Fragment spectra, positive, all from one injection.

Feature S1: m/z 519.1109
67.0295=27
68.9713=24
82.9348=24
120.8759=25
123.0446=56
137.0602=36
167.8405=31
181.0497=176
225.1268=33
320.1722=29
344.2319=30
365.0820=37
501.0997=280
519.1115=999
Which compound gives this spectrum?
C22H24NaO13+; most likely C22H24O13 as [M+Na]+. No structure assigned. (p = 0.93). RT 3.1 min.
Annotated peaks: 519.1115 = C22H24NaO13+ (precursor); 501.0997 = C22H22NaO12+ (loss of H2O); 225.1268 = C16H17O+; 181.0497 = C9H9O4+; 137.0602 = C8H9O2+; 123.0446 = C7H7O2+
Possible structures for C22H24O13 [M+Na]+ (probability): COc1cc(C(=O)OCC2OC(Oc3ccc(O)c(C(=O)O)c3)C(O)C(O)C2O)cc(OC)c1O: 48%; something else: 52%

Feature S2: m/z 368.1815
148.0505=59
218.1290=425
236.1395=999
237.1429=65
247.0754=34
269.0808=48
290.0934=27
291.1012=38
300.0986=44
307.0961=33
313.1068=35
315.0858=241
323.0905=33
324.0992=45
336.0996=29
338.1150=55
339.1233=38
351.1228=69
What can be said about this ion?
C17H26N3O6+; most likely C17H25N3O6 as [M+H]+. No structure assigned. (p = 0.91). RT 3.2 min.
Annotated peaks: 236.1395 = C12H18N3O2+; 218.1290 = C12H16N3O+; 148.0505 = C7H6N3O+
Possible structures for C17H25N3O6 [M+H]+ (probability): CCCCCC(O)c1cnc2ccn(C3OC(CO)C(O)C3O)c(=O)n12 (in silico): 16%; CCCC(=O)CC(C)=Cc1cn(C2OC(CO)C(O)C2O)c(=O)nc1N: 5%; something else: 79%

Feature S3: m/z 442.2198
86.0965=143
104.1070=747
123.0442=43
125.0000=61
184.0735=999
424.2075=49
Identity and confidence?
C18H37NO9P+; most likely C18H36NO9P as [M+H]+. No structure assigned. Class: Glycerophospholipids. (p = 0.91). RT 3.0 min.
Annotated peaks: 184.0735 = C5H15NO4P+; 125.0000 = C2H6O4P+; 123.0442 = C7H7O2+; 104.1070 = C5H14NO+; 86.0965 = C5H12N+

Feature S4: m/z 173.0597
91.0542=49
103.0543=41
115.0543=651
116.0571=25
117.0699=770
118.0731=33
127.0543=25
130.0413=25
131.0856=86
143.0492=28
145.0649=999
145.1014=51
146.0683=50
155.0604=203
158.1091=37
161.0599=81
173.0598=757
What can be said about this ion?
Composition C11H9O2+; not identified further. (p = 1.00). RT 3.2 min.
Annotated peaks: 173.0598 = C11H9O2+ (precursor); 145.0649 = C10H9O+ (loss of CO); 117.0699 = C9H9+ (loss of C2O2); 115.0543 = C9H7+ (loss of C2H2O2); 103.0543 = C8H7+ (loss of C3H2O2); 91.0542 = C7H7+ (loss of C4H2O2)

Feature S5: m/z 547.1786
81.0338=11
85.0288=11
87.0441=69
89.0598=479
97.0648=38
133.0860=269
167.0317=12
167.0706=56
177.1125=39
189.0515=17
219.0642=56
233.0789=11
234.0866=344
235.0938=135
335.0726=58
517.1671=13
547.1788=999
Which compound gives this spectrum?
C25H32NaO12+; most likely C25H32O12 as [M+Na]+. No structure assigned. (p = 0.95). RT 3.2 min.
Annotated peaks: 547.1788 = C25H32NaO12+ (precursor); 235.0938 = C11H16NaO4+; 234.0866 = C11H15NaO4+•; 177.1125 = C8H17O4+; 167.0706 = C9H11O3+; 133.0860 = C6H13O3+; 97.0648 = C6H9O+; 89.0598 = C4H9O2+; 87.0441 = C4H7O2+
Possible structures for C25H32O12 [M+Na]+ (probability): COc1cc(C(=O)OCC2OC(Oc3c(OC)cc(CCCO)cc3OC)C(O)C(O)C2O)ccc1O (in silico): 21%; something else: 79%

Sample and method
Acquired on: Q Exactive
Sample: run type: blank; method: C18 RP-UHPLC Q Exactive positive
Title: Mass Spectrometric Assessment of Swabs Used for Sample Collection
Keywords: Swab, metabolomics, GNPS, feces
